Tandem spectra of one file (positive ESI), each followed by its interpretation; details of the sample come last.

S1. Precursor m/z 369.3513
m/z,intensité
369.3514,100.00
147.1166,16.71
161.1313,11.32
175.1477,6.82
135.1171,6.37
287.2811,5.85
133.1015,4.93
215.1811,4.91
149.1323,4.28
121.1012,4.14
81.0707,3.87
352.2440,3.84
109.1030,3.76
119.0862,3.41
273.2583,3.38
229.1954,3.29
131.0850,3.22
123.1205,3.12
The ion is C27H45+. Eluted at 367 s.
Peak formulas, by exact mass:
369.3514: C27H45+ precursor
273.2583: C20H33+ (loss of C7H12)
229.1954: C17H25+
175.1477: C13H19+
149.1323: C11H17+
147.1166: C11H15+
135.1171: C10H15+
133.1015: C10H13+
131.0850: C10H11+
121.1012: C9H13+
119.0862: C9H11+
81.0707: C6H9+

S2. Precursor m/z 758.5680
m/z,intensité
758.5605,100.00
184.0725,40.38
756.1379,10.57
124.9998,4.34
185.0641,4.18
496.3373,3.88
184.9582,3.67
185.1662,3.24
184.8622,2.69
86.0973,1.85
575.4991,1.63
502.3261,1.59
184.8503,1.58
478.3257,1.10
Fragments are those of a phosphatidylcholine. Mass fits PC 34:2, C42H80NO8P, as [M+H]+. Eluted at 378 s.
Peak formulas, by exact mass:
758.5605: C42H81NO8P+ precursor
496.3373: C24H51NO7P+
184.0725: C5H15NO4P+
124.9998: C2H6O4P+
86.0973: C5H12N+

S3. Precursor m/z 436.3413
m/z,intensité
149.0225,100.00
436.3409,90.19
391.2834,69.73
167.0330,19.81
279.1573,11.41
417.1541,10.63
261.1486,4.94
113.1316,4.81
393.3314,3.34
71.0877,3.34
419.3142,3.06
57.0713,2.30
C26H46NO4+; most likely C26H42O4 as [M+NH4]+. No structure assigned. Likely class: Benzene and substituted derivatives. Eluted at 314 s.
Peak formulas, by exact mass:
436.3409: C26H46NO4+ precursor
391.2834: C24H39O4+ (loss of C2H7N)
279.1573: C16H23O4+
167.0330: C8H7O4+
149.0225: C8H5O3+
113.1316: C8H17+

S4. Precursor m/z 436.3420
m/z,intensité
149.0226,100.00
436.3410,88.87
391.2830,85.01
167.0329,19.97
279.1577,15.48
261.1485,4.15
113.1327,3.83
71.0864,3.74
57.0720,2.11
C26H46NO4+; most likely C26H42O4 as [M+NH4]+. No structure assigned. Likely class: Benzene and substituted derivatives. Eluted at 239 s.
Peak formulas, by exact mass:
436.3410: C26H46NO4+ precursor
391.2830: C24H39O4+ (loss of C2H7N)
279.1577: C16H23O4+
167.0329: C8H7O4+
149.0226: C8H5O3+

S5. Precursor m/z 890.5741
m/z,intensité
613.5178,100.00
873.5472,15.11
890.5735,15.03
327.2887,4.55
C46H85NO13P+; most likely C46H81O13P as [M+NH4]+. No structure assigned. Likely class: Glycerophospholipids. Eluted at 332 s.
Peak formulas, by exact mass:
890.5735: C46H85NO13P+ precursor
873.5472: C46H82O13P+ (loss of NH3)
613.5178: C40H69O4+
327.2887: C20H39O3+

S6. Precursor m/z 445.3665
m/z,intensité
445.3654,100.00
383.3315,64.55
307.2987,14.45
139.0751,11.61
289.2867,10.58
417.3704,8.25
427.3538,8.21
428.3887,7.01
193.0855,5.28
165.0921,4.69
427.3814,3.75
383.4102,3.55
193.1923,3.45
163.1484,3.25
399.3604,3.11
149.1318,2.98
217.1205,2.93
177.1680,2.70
The ion is C29H49O3+. Eluted at 357 s.
Peak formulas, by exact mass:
445.3654: C29H49O3+ precursor
417.3704: C28H49O2+ (loss of CO)
399.3604: C28H47O+ (loss of CH2O2)
383.3315: C27H43O+ (loss of C2H6O2)
307.2987: C21H39O+
193.0855: C11H13O3+
165.0921: C10H13O2+
163.1484: C12H19+
149.1318: C11H17+
139.0751: C8H11O2+

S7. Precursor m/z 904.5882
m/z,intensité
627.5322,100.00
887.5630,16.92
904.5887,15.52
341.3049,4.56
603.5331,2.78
C47H87NO13P+; most likely C47H83O13P as [M+NH4]+. No structure assigned. Likely class: Glycerophospholipids. Eluted at 353 s.
Peak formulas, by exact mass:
904.5887: C47H87NO13P+ precursor
887.5630: C47H84O13P+ (loss of NH3)
627.5322: C41H71O4+
341.3049: C21H41O3+

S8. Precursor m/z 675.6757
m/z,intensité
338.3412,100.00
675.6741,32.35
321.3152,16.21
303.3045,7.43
The ion is C44H87N2O2+. Likely class: Fatty Acyls. Eluted at 271 s.
Peak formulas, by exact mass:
675.6741: C44H87N2O2+ precursor
338.3412: C22H44NO+
321.3152: C22H41O+
303.3045: C22H39+

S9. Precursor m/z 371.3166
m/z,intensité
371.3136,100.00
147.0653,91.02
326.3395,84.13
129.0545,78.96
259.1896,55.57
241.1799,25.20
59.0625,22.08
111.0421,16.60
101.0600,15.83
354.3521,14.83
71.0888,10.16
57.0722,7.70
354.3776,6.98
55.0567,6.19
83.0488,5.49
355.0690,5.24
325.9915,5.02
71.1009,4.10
C22H43O4+; most likely C22H42O4 as [M+H]+. No structure assigned. Likely class: Fatty Acyls. Eluted at 256 s.
Peak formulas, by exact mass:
371.3136: C22H43O4+ precursor
259.1896: C14H27O4+
241.1799: C14H25O3+
147.0653: C6H11O4+
129.0545: C6H9O3+
101.0600: C5H9O2+
83.0488: C5H7O+
Ranked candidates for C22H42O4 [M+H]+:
Di(2-ethylhexyl) adipate, CCCCC(CC)COC(=O)CCCCC(=O)OCC(CC)CCCC: 0.30
Dioctyl adipate, CCCCCCCCOC(=O)CCCCC(=O)OCCCCCCCC: 0.11
not listed: 0.59

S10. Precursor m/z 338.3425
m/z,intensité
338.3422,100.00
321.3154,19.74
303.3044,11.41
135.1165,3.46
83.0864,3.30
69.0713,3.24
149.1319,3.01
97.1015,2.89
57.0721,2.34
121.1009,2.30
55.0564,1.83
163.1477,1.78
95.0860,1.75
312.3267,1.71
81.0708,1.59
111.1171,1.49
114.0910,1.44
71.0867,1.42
C22H43NO, seen as [M+H]+: FA 22:1 amide. Double-bond position and branching are not determined. Eluted at 270 s.
Peak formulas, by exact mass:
338.3422: C22H44NO+ precursor
321.3154: C22H41O+ (loss of NH3)
303.3044: C22H39+ (loss of H2O + NH3)
163.1477: C12H19+
149.1319: C11H17+
135.1165: C10H15+
121.1009: C9H13+
114.0910: C6H12NO+
111.1171: C8H15+
97.1015: C7H13+
95.0860: C7H11+
83.0864: C6H11+
81.0708: C6H9+

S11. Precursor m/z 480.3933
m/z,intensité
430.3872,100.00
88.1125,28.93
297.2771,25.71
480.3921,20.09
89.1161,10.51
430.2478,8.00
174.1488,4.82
No confident match or formula. Eluted at 245 s.

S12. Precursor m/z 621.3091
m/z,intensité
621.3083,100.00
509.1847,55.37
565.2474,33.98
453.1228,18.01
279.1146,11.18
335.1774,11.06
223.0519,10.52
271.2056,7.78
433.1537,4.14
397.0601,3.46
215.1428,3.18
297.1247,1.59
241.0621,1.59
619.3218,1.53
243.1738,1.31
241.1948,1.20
C33H51O7P2+; most likely C33H50O7P2 as [M+H]+. No structure assigned. Likely class: Benzene and substituted derivatives. Eluted at 282 s.
Peak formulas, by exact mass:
621.3083: C33H51O7P2+ precursor
565.2474: C29H43O7P2+ (loss of C4H8)
509.1847: C25H35O7P2+
453.1228: C21H27O7P2+
433.1537: C19H31O7P2+
397.0601: C17H19O7P2+
279.1146: C15H20O3P+
271.2056: C19H27O+
223.0519: C11H12O3P+
215.1428: C15H19O+
Ranked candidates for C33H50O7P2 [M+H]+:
CC(C)(C)c1ccc(OP2OCC3(CO2)COP(=O)(Oc2ccc(C(C)(C)C)cc2C(C)(C)C)OC3)c(C(C)(C)C)c1: 0.30
CC(C)(C)c1ccc(OP2(=O)OCC3(CO2)COP(=O)(c2ccc(C(C)(C)C)cc2C(C)(C)C)OC3)c(C(C)(C)C)c1 (in silico): 0.04
not listed: 0.66

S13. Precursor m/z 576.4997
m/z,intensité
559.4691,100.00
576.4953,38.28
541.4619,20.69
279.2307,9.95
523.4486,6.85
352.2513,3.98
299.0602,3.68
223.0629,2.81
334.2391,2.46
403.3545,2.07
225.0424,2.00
C36H66NO4+; most likely C36H62O4 as [M+NH4]+. No structure assigned. Eluted at 268 s.
Peak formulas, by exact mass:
576.4953: C36H66NO4+ precursor
559.4691: C36H63O4+ (loss of NH3)
541.4619: C36H61O3+ (loss of H2O + NH3)
523.4486: C36H59O2+ (loss of 2 H2O + NH3)
279.2307: C18H31O2+

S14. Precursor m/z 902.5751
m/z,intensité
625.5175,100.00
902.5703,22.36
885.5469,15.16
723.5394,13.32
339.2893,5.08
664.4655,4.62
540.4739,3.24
Fragments are those of a phosphatidylinositol. Mass fits PI 38:5, C47H81O13P, as [M+NH4]+. Eluted at 323 s.
Peak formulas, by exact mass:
902.5703: C47H85NO13P+ precursor
885.5469: C47H82O13P+ (loss of NH3)
723.5394: C42H75O9+
339.2893: C21H39O3+

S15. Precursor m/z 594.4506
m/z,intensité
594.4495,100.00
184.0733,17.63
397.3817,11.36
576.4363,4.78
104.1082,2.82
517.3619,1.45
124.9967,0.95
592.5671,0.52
[M+H]+ of LPC 23:0, C31H64NO7P (rule-based lipid annotation). Eluted at 284 s.
Peak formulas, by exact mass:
594.4495: C31H65NO7P+ precursor
576.4363: C31H63NO6P+ (loss of H2O)
517.3619: C28H54O6P+ (loss of C3H11NO)
397.3817: C29H49+
184.0733: C5H15NO4P+

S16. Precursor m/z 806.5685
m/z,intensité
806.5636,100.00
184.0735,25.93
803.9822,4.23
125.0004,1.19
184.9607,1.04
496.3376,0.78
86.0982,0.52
Fragments are those of a phosphatidylcholine. Mass fits PC 38:6, C46H80NO8P, as [M+H]+. Sum composition; the individual chains are not resolved. Eluted at 369 s.
Peak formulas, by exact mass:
806.5636: C46H81NO8P+ precursor
184.0735: C5H15NO4P+
125.0004: C2H6O4P+

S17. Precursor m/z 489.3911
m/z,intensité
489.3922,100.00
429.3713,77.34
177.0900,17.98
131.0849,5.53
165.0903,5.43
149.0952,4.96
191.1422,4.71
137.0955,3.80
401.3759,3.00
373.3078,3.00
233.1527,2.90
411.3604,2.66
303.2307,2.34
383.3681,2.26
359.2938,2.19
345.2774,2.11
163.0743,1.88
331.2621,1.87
The ion is C31H53O4+. Eluted at 346 s.
Peak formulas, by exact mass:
489.3922: C31H53O4+ precursor
429.3713: C29H49O2+ (loss of C2H4O2)
191.1422: C13H19O+
177.0900: C11H13O2+
165.0903: C10H13O2+
149.0952: C10H13O+
137.0955: C9H13O+
131.0849: C10H11+

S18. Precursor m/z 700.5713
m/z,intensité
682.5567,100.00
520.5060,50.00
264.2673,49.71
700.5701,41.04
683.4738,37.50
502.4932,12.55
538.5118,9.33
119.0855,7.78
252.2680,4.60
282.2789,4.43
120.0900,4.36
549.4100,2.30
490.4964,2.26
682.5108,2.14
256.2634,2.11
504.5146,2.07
Fragments are those of a hexosylceramide. Mass fits HexCer 18:1;O2/16:0, C40H77NO8, as [M+H]+. Double-bond positions are not determined. Eluted at 372 s.
Peak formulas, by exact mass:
700.5701: C40H78NO8+ precursor
520.5060: C34H66NO2+
282.2789: C18H36NO+
264.2673: C18H34N+
252.2680: C17H34N+
119.0855: C9H11+

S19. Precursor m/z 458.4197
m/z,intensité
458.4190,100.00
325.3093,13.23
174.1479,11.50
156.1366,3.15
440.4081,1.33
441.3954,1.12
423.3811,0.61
The ion is C27H56NO4+. Likely class: Fatty Acyls. Eluted at 308 s.
Peak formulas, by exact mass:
458.4190: C27H56NO4+ precursor
441.3954: C27H53O4+ (loss of NH3)
440.4081: C27H54NO3+ (loss of H2O)
423.3811: C27H51O3+ (loss of H2O + NH3)
325.3093: C21H41O2+
174.1479: C9H20NO2+

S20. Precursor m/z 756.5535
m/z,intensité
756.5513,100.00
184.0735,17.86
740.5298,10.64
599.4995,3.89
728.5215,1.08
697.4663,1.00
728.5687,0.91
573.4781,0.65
Lipid: PC 34:3 (C42H78NO8P, [M+H]+). Sum composition; the individual chains are not resolved. Eluted at 368 s.
Peak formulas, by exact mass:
756.5513: C42H79NO8P+ precursor
728.5215: C40H75NO8P+ (loss of C2H4)
599.4995: C39H67O4+
184.0735: C5H15NO4P+

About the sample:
Source: Mus musculus
Study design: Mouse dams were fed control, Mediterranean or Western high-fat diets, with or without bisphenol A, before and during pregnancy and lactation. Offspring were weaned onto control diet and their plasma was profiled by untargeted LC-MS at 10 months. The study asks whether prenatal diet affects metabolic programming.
Treatment: maternal control diet, no BPA
Material: plasma
Time: 10 months
Dataset: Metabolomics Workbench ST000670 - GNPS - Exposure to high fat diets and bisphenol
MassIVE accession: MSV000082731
